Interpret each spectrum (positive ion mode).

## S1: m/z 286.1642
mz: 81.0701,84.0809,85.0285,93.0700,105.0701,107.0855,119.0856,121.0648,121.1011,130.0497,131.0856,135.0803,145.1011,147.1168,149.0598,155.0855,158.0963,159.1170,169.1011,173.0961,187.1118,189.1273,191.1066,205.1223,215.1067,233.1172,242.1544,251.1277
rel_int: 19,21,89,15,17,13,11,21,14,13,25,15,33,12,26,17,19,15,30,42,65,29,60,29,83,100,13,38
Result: Level 3: CAR 7:2;O | C14H23NO5 | [M+H]+. RT = 4.0 min.
Peak assignments: m/z 81.0701 C6H9+ | m/z 84.0809 C5H10N+ | m/z 85.0285 C4H5O2+ | m/z 93.0700 C7H9+ | m/z 105.0701 C8H9+ | m/z 107.0855 C8H11+ | m/z 119.0856 C9H11+ | m/z 121.0648 C8H9O+ | m/z 121.1011 C9H13+ | m/z 130.0497 C5H8NO3+ | m/z 131.0856 C10H11+ | m/z 135.0803 C9H11O+ | m/z 145.1011 C11H13+ | m/z 147.1168 C11H15+ | m/z 149.0598 C9H9O2+ | m/z 155.0855 C12H11+ | m/z 158.0963 C11H12N+ | m/z 159.1170 C12H15+ | m/z 169.1011 C13H13+ | m/z 173.0961 C12H13O+ | m/z 187.1118 C13H15O+ (CH9NO4 lost) | m/z 189.1273 C13H17O+ (CH7NO4 lost) | m/z 191.1066 C12H15O2+ (C2H9NO3 lost) | m/z 205.1223 C13H17O2+ (CH7NO3 lost) | m/z 215.1067 C14H15O2+ (H9NO3 lost) | m/z 233.1172 C14H17O3+ (2 H2O + NH3 lost) | m/z 251.1277 C14H19O4+ (H2O + NH3 lost)

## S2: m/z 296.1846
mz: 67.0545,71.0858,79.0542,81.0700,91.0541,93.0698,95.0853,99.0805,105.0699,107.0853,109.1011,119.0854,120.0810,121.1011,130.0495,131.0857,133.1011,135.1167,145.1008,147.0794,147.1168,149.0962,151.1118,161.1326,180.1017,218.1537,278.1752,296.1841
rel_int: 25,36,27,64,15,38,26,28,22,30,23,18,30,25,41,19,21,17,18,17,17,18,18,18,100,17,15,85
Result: Ion C16H26NO4+; neutral C16H25NO4, RDBE 5; structure open. RT = 4.0 min.
Peak assignments: m/z 67.0545 C5H7+ | m/z 71.0858 C5H11+ | m/z 79.0542 C6H7+ | m/z 81.0700 C6H9+ | m/z 91.0541 C7H7+ | m/z 93.0698 C7H9+ | m/z 95.0853 C7H11+ | m/z 99.0805 C6H11O+ | m/z 105.0699 C8H9+ | m/z 107.0853 C8H11+ | m/z 109.1011 C8H13+ | m/z 119.0854 C9H11+ | m/z 120.0810 C8H10N+ | m/z 121.1011 C9H13+ | m/z 130.0495 C5H8NO3+ | m/z 131.0857 C10H11+ | m/z 133.1011 C10H13+ | m/z 135.1167 C10H15+ | m/z 145.1008 C11H13+ | m/z 147.1168 C11H15+ | m/z 149.0962 C10H13O+ | m/z 151.1118 C10H15O+ | m/z 161.1326 C12H17+ | m/z 180.1017 C10H14NO2+ | m/z 218.1537 C14H20NO+ (C2H6O3 lost) | m/z 278.1752 C16H24NO3+ (H2O lost) | m/z 296.1841 C16H26NO4+ precursor

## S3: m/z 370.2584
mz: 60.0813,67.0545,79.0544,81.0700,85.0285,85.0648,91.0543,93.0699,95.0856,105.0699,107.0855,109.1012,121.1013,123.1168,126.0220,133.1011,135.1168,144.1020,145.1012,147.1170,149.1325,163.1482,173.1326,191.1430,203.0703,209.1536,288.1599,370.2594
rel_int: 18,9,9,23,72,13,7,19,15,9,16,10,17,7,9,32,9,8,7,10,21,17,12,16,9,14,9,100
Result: acylcarnitine; CAR 13:2;O; C20H35NO5; [M+H]+. Only the carbons, unsaturation and extra oxygens of the chain are known. RT = 3.9 min.
Peak assignments: m/z 60.0813 C3H10N+ | m/z 67.0545 C5H7+ | m/z 79.0544 C6H7+ | m/z 81.0700 C6H9+ | m/z 85.0285 C4H5O2+ | m/z 85.0648 C5H9O+ | m/z 91.0543 C7H7+ | m/z 93.0699 C7H9+ | m/z 95.0856 C7H11+ | m/z 105.0699 C8H9+ | m/z 107.0855 C8H11+ | m/z 109.1012 C8H13+ | m/z 121.1013 C9H13+ | m/z 123.1168 C9H15+ | m/z 133.1011 C10H13+ | m/z 135.1168 C10H15+ | m/z 144.1020 C7H14NO2+ | m/z 145.1012 C11H13+ | m/z 147.1170 C11H15+ | m/z 149.1325 C11H17+ | m/z 163.1482 C12H19+ | m/z 173.1326 C13H17+ | m/z 191.1430 C13H19O+ | m/z 203.0703 C12H11O3+ | m/z 209.1536 C13H21O2+ | m/z 370.2594 C20H36NO5+ precursor

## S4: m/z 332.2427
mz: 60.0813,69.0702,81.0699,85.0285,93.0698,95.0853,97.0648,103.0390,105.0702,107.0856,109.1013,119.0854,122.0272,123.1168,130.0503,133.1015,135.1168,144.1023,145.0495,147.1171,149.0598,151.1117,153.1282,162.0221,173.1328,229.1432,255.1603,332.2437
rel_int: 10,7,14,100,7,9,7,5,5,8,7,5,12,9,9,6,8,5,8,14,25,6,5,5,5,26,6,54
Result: Level 3: CAR 10:0;O | C17H33NO5 | [M+H]+. RT = 3.9 min.
Peak assignments: m/z 60.0813 C3H10N+ | m/z 69.0702 C5H9+ | m/z 81.0699 C6H9+ | m/z 85.0285 C4H5O2+ | m/z 93.0698 C7H9+ | m/z 95.0853 C7H11+ | m/z 97.0648 C6H9O+ | m/z 103.0390 C4H7O3+ | m/z 105.0702 C8H9+ | m/z 107.0856 C8H11+ | m/z 109.1013 C8H13+ | m/z 119.0854 C9H11+ | m/z 123.1168 C9H15+ | m/z 130.0503 C5H8NO3+ | m/z 133.1015 C10H13+ | m/z 135.1168 C10H15+ | m/z 144.1023 C7H14NO2+ | m/z 145.0495 C6H9O4+ | m/z 147.1171 C11H15+ | m/z 149.0598 C9H9O2+ | m/z 151.1117 C10H15O+ | m/z 153.1282 C10H17O+ | m/z 173.1328 C13H17+ | m/z 229.1432 C12H21O4+ | m/z 332.2437 C17H34NO5+ precursor

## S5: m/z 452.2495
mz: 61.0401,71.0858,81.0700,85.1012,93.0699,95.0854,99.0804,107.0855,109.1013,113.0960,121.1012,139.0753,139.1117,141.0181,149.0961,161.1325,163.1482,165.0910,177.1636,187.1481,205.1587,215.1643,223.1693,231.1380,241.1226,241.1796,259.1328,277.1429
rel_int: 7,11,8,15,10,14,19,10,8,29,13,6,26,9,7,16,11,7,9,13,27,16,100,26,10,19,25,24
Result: Likely formula C20H34O10 ([M+NH4]+, ion C20H38NO10+). RT = 3.9 min.
Peak assignments: m/z 71.0858 C5H11+ | m/z 81.0700 C6H9+ | m/z 85.1012 C6H13+ | m/z 93.0699 C7H9+ | m/z 95.0854 C7H11+ | m/z 99.0804 C6H11O+ | m/z 107.0855 C8H11+ | m/z 109.1013 C8H13+ | m/z 113.0960 C7H13O+ | m/z 121.1012 C9H13+ | m/z 139.0753 C8H11O2+ | m/z 139.1117 C9H15O+ | m/z 141.0181 C6H5O4+ | m/z 149.0961 C10H13O+ | m/z 161.1325 C12H17+ | m/z 163.1482 C12H19+ | m/z 165.0910 C10H13O2+ | m/z 177.1636 C13H21+ | m/z 187.1481 C14H19+ | m/z 205.1587 C14H21O+ | m/z 215.1643 C12H23O3+ | m/z 223.1693 C14H23O2+ | m/z 231.1380 C15H19O2+ | m/z 241.1226 C16H17O2+ | m/z 241.1796 C14H25O3+

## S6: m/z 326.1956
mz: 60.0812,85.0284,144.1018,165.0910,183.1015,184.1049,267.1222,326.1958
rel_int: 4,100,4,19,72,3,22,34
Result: CAR 10:3;O, C17H27NO5, [M+H]+; acylcarnitine by its class-specific fragments. RT = 3.9 min.
Peak assignments: m/z 60.0812 C3H10N+ | m/z 85.0284 C4H5O2+ | m/z 165.0910 C10H13O2+ | m/z 183.1015 C10H15O3+ | m/z 267.1222 C14H19O5+ (C3H9N lost) | m/z 326.1958 C17H28NO5+ precursor

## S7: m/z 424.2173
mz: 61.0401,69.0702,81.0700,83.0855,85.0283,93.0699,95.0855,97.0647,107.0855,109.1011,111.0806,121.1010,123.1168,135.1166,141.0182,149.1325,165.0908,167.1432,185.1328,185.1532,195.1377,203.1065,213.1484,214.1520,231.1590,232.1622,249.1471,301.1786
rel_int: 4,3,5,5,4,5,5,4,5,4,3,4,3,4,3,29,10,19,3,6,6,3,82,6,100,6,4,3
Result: Likely formula C18H30O10 ([M+NH4]+, ion C18H34NO10+). RT = 4.0 min.
Peak assignments: m/z 81.0700 C6H9+ | m/z 83.0855 C6H11+ | m/z 85.0283 C4H5O2+ | m/z 93.0699 C7H9+ | m/z 95.0855 C7H11+ | m/z 97.0647 C6H9O+ | m/z 107.0855 C8H11+ | m/z 109.1011 C8H13+ | m/z 135.1166 C10H15+ | m/z 149.1325 C11H17+ | m/z 165.0908 C10H13O2+ | m/z 167.1432 C11H19O+ | m/z 185.1532 C11H21O2+ | m/z 195.1377 C12H19O2+ | m/z 213.1484 C12H21O3+ | m/z 231.1590 C12H23O4+

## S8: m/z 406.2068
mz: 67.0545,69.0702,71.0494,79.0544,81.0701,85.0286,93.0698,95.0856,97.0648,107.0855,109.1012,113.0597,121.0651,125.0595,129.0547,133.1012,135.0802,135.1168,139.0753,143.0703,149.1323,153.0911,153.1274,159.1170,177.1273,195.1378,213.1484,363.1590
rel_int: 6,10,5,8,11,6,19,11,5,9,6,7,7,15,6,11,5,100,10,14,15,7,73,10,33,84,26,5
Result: Level 3: related to the [M+NH4]+ ion of 2-[2-[(Z)-pent-2-enyl]-3-[3,4,5-trihydroxy-6-(hydroxymethyl)oxan-2-yl]oxycyclopentyl]acetic acid, CCC=CCC1C(CC(=O)O)CCC1OC1OC(CO)C(O)C(O)C1O, with +O -H2 (+13.9793 Da). (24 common, 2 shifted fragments) Formula C18H28O9, [M+NH4]+. Treat the relationship as a lead only. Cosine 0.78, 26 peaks. RT = 4.1 min.
Peak assignments: m/z 67.0545 C5H7+ | m/z 69.0702 C5H9+ | m/z 71.0494 C4H7O+ | m/z 79.0544 C6H7+ | m/z 81.0701 C6H9+ | m/z 85.0286 C4H5O2+ | m/z 93.0698 C7H9+ | m/z 95.0856 C7H11+ | m/z 97.0648 C6H9O+ | m/z 107.0855 C8H11+ | m/z 121.0651 C8H9O+ | m/z 125.0595 C7H9O2+ | m/z 133.1012 C10H13+ | m/z 135.0802 C9H11O+ | m/z 135.1168 C10H15+ | m/z 139.0753 C8H11O2+ | m/z 149.1323 C11H17+ | m/z 153.0911 C9H13O2+ | m/z 153.1274 C10H17O+ | m/z 159.1170 C12H15+ | m/z 177.1273 C12H17O+ | m/z 195.1378 C12H19O2+

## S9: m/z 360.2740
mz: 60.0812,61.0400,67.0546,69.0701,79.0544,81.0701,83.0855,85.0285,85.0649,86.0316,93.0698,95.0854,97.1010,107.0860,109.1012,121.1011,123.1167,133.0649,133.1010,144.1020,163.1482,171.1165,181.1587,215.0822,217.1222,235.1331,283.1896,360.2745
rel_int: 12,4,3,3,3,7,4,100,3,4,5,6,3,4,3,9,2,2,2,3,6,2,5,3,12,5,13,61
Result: [M+H]+ of CAR 12:0;O, C19H37NO5 (rule-based lipid annotation). The places of the oxygens and of any double bond are not determined. RT = 4.0 min.
Peak assignments: m/z 60.0812 C3H10N+ | m/z 81.0701 C6H9+ | m/z 85.0285 C4H5O2+ | m/z 93.0698 C7H9+ | m/z 95.0854 C7H11+ | m/z 121.1011 C9H13+ | m/z 163.1482 C12H19+ | m/z 181.1587 C12H21O+ | m/z 283.1896 C16H27O4+ (C3H11NO lost) | m/z 360.2745 C19H38NO5+ precursor

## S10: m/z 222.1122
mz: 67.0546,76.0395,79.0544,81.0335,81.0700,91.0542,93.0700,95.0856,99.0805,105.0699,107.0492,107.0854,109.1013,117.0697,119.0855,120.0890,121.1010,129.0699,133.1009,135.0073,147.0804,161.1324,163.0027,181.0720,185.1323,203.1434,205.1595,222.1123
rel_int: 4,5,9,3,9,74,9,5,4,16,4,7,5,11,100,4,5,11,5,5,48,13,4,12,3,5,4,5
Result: Ion formula C12H16NO3+; adduct and structure open. Likely class: Carboxylic acids and derivatives. RT = 3.9 min.
Peak assignments: m/z 67.0546 C5H7+ | m/z 76.0395 C2H6NO2+ | m/z 79.0544 C6H7+ | m/z 81.0700 C6H9+ | m/z 91.0542 C7H7+ | m/z 93.0700 C7H9+ | m/z 95.0856 C7H11+ | m/z 105.0699 C8H9+ | m/z 107.0854 C8H11+ | m/z 109.1013 C8H13+ | m/z 117.0697 C9H9+ | m/z 119.0855 C9H11+ | m/z 121.1010 C9H13+ | m/z 129.0699 C10H9+ (C2H7NO3 lost) | m/z 133.1009 C10H13+ (C2H3NO3 lost) | m/z 147.0804 C10H11O+ (C2H5NO2 lost) | m/z 222.1123 C12H16NO3+ precursor

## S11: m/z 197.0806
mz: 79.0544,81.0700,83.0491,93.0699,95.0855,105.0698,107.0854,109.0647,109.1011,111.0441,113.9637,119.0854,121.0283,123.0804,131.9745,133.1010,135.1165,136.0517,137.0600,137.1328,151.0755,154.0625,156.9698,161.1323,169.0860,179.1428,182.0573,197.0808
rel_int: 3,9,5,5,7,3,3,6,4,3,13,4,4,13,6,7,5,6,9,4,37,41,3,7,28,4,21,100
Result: Ion formula C10H13O4+; adduct and structure open. RT = 4.0 min.
Peak assignments: m/z 79.0544 C6H7+ | m/z 81.0700 C6H9+ | m/z 83.0491 C5H7O+ | m/z 93.0699 C7H9+ | m/z 95.0855 C7H11+ | m/z 105.0698 C8H9+ (C2H4O4 lost) | m/z 107.0854 C8H11+ (C2H2O4 lost) | m/z 109.0647 C7H9O+ (C3H4O3 lost) | m/z 109.1011 C8H13+ (C2O4 lost) | m/z 111.0441 C6H7O2+ (C4H6O2 lost) | m/z 119.0854 C9H11+ (CH2O4 lost) | m/z 121.0283 C7H5O2+ (C3H8O2 lost) | m/z 123.0804 C8H11O+ (C2H2O3 lost) | m/z 136.0517 C8H8O2+• | m/z 137.0600 C8H9O2+ (C2H4O2 lost) | m/z 151.0755 C9H11O2+ (CH2O2 lost) | m/z 154.0625 C8H10O3+• | m/z 169.0860 C9H13O3+ (CO lost) | m/z 182.0573 C9H10O4+• | m/z 197.0808 C10H13O4+ precursor

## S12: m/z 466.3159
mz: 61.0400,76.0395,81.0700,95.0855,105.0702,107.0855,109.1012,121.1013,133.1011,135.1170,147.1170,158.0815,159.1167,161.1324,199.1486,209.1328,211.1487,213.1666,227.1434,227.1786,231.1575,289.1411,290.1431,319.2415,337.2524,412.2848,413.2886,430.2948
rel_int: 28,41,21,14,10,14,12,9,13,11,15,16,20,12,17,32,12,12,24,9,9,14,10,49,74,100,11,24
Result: [M+H]+ of C26H43NO6. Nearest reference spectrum glycocholic acid, CC(CCC(O)=NCC(=O)O)C1CCC2C3C(O)CC4CC(O)CCC4(C)C3CC(O)C12C; the fit is partial, so an isomer is as likely. RT = 4.0 min.
Peak assignments: m/z 76.0395 C2H6NO2+ | m/z 81.0700 C6H9+ | m/z 95.0855 C7H11+ | m/z 105.0702 C8H9+ | m/z 107.0855 C8H11+ | m/z 109.1012 C8H13+ | m/z 121.1013 C9H13+ | m/z 133.1011 C10H13+ | m/z 135.1170 C10H15+ | m/z 147.1170 C11H15+ | m/z 158.0815 C7H12NO3+ | m/z 159.1167 C12H15+ | m/z 161.1324 C12H17+ | m/z 199.1486 C15H19+ | m/z 209.1328 C16H17+ | m/z 211.1487 C16H19+ | m/z 227.1434 C16H19O+ | m/z 227.1786 C17H23+ | m/z 319.2415 C24H31+ | m/z 337.2524 C24H33O+ | m/z 412.2848 C26H38NO3+ (3 H2O lost) | m/z 430.2948 C26H40NO4+ (2 H2O lost)

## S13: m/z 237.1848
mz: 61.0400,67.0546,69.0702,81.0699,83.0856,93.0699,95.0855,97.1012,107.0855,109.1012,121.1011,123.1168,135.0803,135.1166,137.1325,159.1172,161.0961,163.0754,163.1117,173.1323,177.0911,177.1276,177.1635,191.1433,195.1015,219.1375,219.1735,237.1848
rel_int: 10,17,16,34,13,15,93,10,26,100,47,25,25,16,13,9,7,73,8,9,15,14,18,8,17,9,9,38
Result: Ion formula C15H25O2+; adduct and structure open. RT = 4.1 min.
Peak assignments: m/z 67.0546 C5H7+ | m/z 69.0702 C5H9+ | m/z 81.0699 C6H9+ | m/z 83.0856 C6H11+ | m/z 93.0699 C7H9+ | m/z 95.0855 C7H11+ | m/z 97.1012 C7H13+ | m/z 107.0855 C8H11+ | m/z 109.1012 C8H13+ | m/z 121.1011 C9H13+ | m/z 123.1168 C9H15+ | m/z 135.0803 C9H11O+ | m/z 135.1166 C10H15+ | m/z 137.1325 C10H17+ | m/z 159.1172 C12H15+ (C3H10O2 lost) | m/z 163.1117 C11H15O+ (C4H10O lost) | m/z 173.1323 C13H17+ (C2H8O2 lost) | m/z 177.1276 C12H17O+ (C3H8O lost) | m/z 177.1635 C13H21+ (C2H4O2 lost) | m/z 191.1433 C13H19O+ (C2H6O lost) | m/z 219.1735 C15H23O+ (H2O lost) | m/z 237.1848 C15H25O2+ precursor
Candidates, with the chance of each: 0.07 farnesoic acid, CC(C)=CCCC(C)=CCCC(C)=CC(=O)O as [M+H]+ | 0.03 CC(=CC(=O)O)CCC1C(C)(C)CCCC1(C)O as [M+H-H2O]+ | 0.90 none of these

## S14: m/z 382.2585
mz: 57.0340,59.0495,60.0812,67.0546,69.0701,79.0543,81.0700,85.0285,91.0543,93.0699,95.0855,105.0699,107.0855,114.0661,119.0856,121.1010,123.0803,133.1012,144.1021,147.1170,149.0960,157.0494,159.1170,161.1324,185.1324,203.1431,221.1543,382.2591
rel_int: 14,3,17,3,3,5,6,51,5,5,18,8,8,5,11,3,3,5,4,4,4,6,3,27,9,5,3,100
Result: Fragments are those of a acylcarnitine. Mass fits CAR 14:3;O, C21H35NO5, as [M+H]+. RT = 3.9 min.
Peak assignments: m/z 57.0340 C3H5O+ | m/z 59.0495 C3H7O+ | m/z 60.0812 C3H10N+ | m/z 67.0546 C5H7+ | m/z 69.0701 C5H9+ | m/z 79.0543 C6H7+ | m/z 81.0700 C6H9+ | m/z 85.0285 C4H5O2+ | m/z 91.0543 C7H7+ | m/z 93.0699 C7H9+ | m/z 95.0855 C7H11+ | m/z 105.0699 C8H9+ | m/z 107.0855 C8H11+ | m/z 119.0856 C9H11+ | m/z 121.1010 C9H13+ | m/z 123.0803 C8H11O+ | m/z 133.1012 C10H13+ | m/z 144.1021 C7H14NO2+ | m/z 147.1170 C11H15+ | m/z 149.0960 C10H13O+ | m/z 157.0494 C7H9O4+ | m/z 159.1170 C12H15+ | m/z 161.1324 C12H17+ | m/z 185.1324 C14H17+ | m/z 203.1431 C14H19O+ | m/z 221.1543 C14H21O2+ | m/z 382.2591 C21H36NO5+ precursor

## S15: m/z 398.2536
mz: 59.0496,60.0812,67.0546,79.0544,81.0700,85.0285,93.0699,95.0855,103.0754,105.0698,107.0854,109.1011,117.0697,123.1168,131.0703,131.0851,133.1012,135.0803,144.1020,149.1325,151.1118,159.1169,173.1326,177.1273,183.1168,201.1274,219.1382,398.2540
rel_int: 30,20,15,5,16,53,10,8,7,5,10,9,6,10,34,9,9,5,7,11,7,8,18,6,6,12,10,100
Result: [M+H]+ of CAR 14:3;O2, C21H35NO6 (rule-based lipid annotation). RT = 3.9 min.
Peak assignments: m/z 59.0496 C3H7O+ | m/z 60.0812 C3H10N+ | m/z 67.0546 C5H7+ | m/z 79.0544 C6H7+ | m/z 81.0700 C6H9+ | m/z 85.0285 C4H5O2+ | m/z 93.0699 C7H9+ | m/z 95.0855 C7H11+ | m/z 103.0754 C5H11O2+ | m/z 105.0698 C8H9+ | m/z 107.0854 C8H11+ | m/z 109.1011 C8H13+ | m/z 117.0697 C9H9+ | m/z 123.1168 C9H15+ | m/z 131.0703 C6H11O3+ | m/z 131.0851 C10H11+ | m/z 133.1012 C10H13+ | m/z 135.0803 C9H11O+ | m/z 144.1020 C7H14NO2+ | m/z 149.1325 C11H17+ | m/z 151.1118 C10H15O+ | m/z 159.1169 C12H15+ | m/z 173.1326 C13H17+ | m/z 177.1273 C12H17O+ | m/z 183.1168 C14H15+ | m/z 201.1274 C14H17O+ | m/z 219.1382 C14H19O2+ | m/z 398.2540 C21H36NO6+ precursor

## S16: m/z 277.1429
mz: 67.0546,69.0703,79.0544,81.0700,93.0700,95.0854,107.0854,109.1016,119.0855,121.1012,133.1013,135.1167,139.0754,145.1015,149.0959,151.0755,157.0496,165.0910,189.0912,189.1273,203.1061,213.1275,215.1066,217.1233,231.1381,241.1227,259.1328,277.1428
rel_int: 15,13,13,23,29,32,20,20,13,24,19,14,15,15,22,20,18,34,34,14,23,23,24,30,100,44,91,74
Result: Ion formula C16H21O4+; adduct and structure open. RT = 3.9 min.
Peak assignments: m/z 67.0546 C5H7+ | m/z 69.0703 C5H9+ | m/z 79.0544 C6H7+ | m/z 81.0700 C6H9+ | m/z 93.0700 C7H9+ | m/z 95.0854 C7H11+ | m/z 107.0854 C8H11+ | m/z 109.1016 C8H13+ | m/z 119.0855 C9H11+ | m/z 121.1012 C9H13+ | m/z 133.1013 C10H13+ | m/z 135.1167 C10H15+ | m/z 139.0754 C8H11O2+ | m/z 145.1015 C11H13+ | m/z 149.0959 C10H13O+ | m/z 151.0755 C9H11O2+ | m/z 157.0496 C7H9O4+ | m/z 165.0910 C10H13O2+ | m/z 189.0912 C12H13O2+ (C4H8O2 lost) | m/z 189.1273 C13H17O+ (C3H4O3 lost) | m/z 203.1061 C13H15O2+ (C3H6O2 lost) | m/z 213.1275 C15H17O+ (CH2O2 + H2O lost) | m/z 215.1066 C14H15O2+ (C2H6O2 lost) | m/z 217.1233 C14H17O2+ (C2H4O2 lost) | m/z 231.1381 C15H19O2+ (CH2O2 lost) | m/z 241.1227 C16H17O2+ (2 H2O lost) | m/z 259.1328 C16H19O3+ (H2O lost) | m/z 277.1428 C16H21O4+ precursor

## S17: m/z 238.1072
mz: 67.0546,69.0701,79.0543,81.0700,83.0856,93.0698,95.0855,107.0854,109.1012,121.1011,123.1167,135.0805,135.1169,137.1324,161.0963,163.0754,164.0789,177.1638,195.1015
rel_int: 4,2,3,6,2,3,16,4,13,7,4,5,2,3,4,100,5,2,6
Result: Ion formula C12H16NO4+; adduct and structure open. RT = 4.1 min.
Peak assignments: m/z 81.0700 C6H9+ | m/z 95.0855 C7H11+ | m/z 107.0854 C8H11+ | m/z 109.1012 C8H13+ | m/z 121.1011 C9H13+ | m/z 123.1167 C9H15+ | m/z 135.0805 C9H11O+ | m/z 163.0754 C10H11O2+ (C2H5NO2 lost) | m/z 195.1015 C11H15O3+ (HNCO lost)

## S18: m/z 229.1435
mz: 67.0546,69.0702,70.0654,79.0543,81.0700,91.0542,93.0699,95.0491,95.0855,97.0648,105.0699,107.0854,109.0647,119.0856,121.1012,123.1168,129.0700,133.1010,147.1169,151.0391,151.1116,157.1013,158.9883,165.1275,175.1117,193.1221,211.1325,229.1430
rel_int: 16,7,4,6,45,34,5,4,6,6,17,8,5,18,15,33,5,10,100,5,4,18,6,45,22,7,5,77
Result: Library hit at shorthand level: FA 12:2;O2 | C12H20O4 | [M+H]+. RT = 4.0 min.
Peak assignments: m/z 67.0546 C5H7+ | m/z 69.0702 C5H9+ | m/z 79.0543 C6H7+ | m/z 81.0700 C6H9+ | m/z 91.0542 C7H7+ | m/z 93.0699 C7H9+ | m/z 95.0491 C6H7O+ | m/z 95.0855 C7H11+ | m/z 97.0648 C6H9O+ | m/z 105.0699 C8H9+ | m/z 107.0854 C8H11+ | m/z 109.0647 C7H9O+ | m/z 119.0856 C9H11+ | m/z 121.1012 C9H13+ | m/z 123.1168 C9H15+ | m/z 129.0700 C10H9+ | m/z 133.1010 C10H13+ (C2H8O4 lost) | m/z 147.1169 C11H15+ (CH6O4 lost) | m/z 157.1013 C12H13+ (H8O4 lost) | m/z 165.1275 C11H17O+ (CH2O2 + H2O lost) | m/z 175.1117 C12H15O+ (3 H2O lost) | m/z 193.1221 C12H17O2+ (2 H2O lost) | m/z 229.1430 C12H21O4+ precursor

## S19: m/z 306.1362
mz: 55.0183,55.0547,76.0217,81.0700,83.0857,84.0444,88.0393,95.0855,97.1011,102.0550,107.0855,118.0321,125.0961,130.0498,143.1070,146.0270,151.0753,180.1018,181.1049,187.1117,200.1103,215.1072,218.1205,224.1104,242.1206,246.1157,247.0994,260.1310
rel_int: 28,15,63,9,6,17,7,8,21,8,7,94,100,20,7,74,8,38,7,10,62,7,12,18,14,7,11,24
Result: Likely formula C13H23NO5S ([M+H]+, ion C13H24NO5S+). RT = 3.9 min.
Peak assignments: m/z 55.0183 C3H3O+ | m/z 55.0547 C4H7+ | m/z 76.0217 C2H6NS+ | m/z 81.0700 C6H9+ | m/z 83.0857 C6H11+ | m/z 84.0444 C4H6NO+ | m/z 88.0393 C3H6NO2+ | m/z 95.0855 C7H11+ | m/z 97.1011 C7H13+ | m/z 102.0550 C4H8NO2+ | m/z 107.0855 C8H11+ | m/z 118.0321 C4H8NOS+ | m/z 125.0961 C8H13O+ | m/z 130.0498 C5H8NO3+ | m/z 143.1070 C8H15O2+ | m/z 146.0270 C5H8NO2S+ | m/z 151.0753 C9H11O2+ | m/z 180.1018 C10H14NO2+ | m/z 200.1103 C10H18NOS+ | m/z 218.1205 C10H20NO2S+ (C3H4O3 lost) | m/z 224.1104 C12H18NOS+ (CH6O4 lost) | m/z 242.1206 C12H20NO2S+ (CH2O2 + H2O lost) | m/z 246.1157 C11H20NO3S+ (C2H4O2 lost) | m/z 247.0994 C11H19O4S+ (C2H5NO lost) | m/z 260.1310 C12H22NO3S+ (CH2O2 lost)

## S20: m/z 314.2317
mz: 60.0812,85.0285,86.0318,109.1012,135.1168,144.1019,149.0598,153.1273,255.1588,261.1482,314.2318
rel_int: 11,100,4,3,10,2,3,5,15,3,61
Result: [M]+ of CAR 10:1, C17H32NO4; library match, given at the level the spectrum supports. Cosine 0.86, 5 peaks. RT = 4.1 min.
Peak assignments: m/z 60.0812 C3H10N+ | m/z 85.0285 C4H5O2+ | m/z 135.1168 C10H15+ | m/z 153.1273 C10H17O+ | m/z 255.1588 C14H23O4+ (C3H9N lost) | m/z 314.2318 C17H32NO4+ precursor

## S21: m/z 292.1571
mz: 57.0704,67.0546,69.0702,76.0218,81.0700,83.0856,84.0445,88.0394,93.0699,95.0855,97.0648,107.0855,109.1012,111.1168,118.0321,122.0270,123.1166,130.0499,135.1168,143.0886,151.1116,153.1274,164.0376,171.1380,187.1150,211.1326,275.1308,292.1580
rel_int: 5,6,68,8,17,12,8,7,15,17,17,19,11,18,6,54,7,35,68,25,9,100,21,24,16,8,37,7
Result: Ion formula C13H26NO4S+; adduct and structure open. Likely class: Carboxylic acids and derivatives. RT = 3.9 min.
Peak assignments: m/z 57.0704 C4H9+ | m/z 67.0546 C5H7+ | m/z 69.0702 C5H9+ | m/z 76.0218 C2H6NS+ | m/z 81.0700 C6H9+ | m/z 83.0856 C6H11+ | m/z 84.0445 C4H6NO+ | m/z 88.0394 C3H6NO2+ | m/z 93.0699 C7H9+ | m/z 95.0855 C7H11+ | m/z 97.0648 C6H9O+ | m/z 107.0855 C8H11+ | m/z 109.1012 C8H13+ | m/z 111.1168 C8H15+ | m/z 118.0321 C4H8NOS+ | m/z 122.0270 C3H8NO2S+ | m/z 123.1166 C9H15+ | m/z 130.0499 C5H8NO3+ | m/z 135.1168 C10H15+ | m/z 143.0886 C8H15S+ | m/z 151.1116 C10H15O+ | m/z 153.1274 C10H17O+ | m/z 164.0376 C5H10NO3S+ | m/z 171.1380 C10H19O2+ | m/z 187.1150 C10H19OS+ | m/z 211.1326 C12H19O3+ (CH7NOS lost) | m/z 275.1308 C13H23O4S+ (NH3 lost) | m/z 292.1580 C13H26NO4S+ precursor

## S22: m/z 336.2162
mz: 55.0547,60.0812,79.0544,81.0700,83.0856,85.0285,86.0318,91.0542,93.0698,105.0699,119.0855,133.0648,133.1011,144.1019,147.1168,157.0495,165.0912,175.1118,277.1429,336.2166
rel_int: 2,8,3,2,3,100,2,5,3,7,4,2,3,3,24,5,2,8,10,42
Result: Ion formula C19H30NO4+; adduct and structure open. Likely class: Fatty Acyls. RT = 3.9 min.
Peak assignments: m/z 60.0812 C3H10N+ | m/z 85.0285 C4H5O2+ | m/z 91.0542 C7H7+ | m/z 105.0699 C8H9+ | m/z 119.0855 C9H11+ | m/z 147.1168 C11H15+ | m/z 157.0495 C7H9O4+ | m/z 175.1118 C12H15O+ | m/z 277.1429 C16H21O4+ (C3H9N lost) | m/z 336.2166 C19H30NO4+ precursor

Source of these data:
Source: Homo sapiens
Mass spectrometer: Q Exactive
Method: C18 RP-UHPLC, positive mode, Q Exactive
Material: urine
Dataset: IIN - Seed Urine Data
Tags: Urine, Diabetes, Human
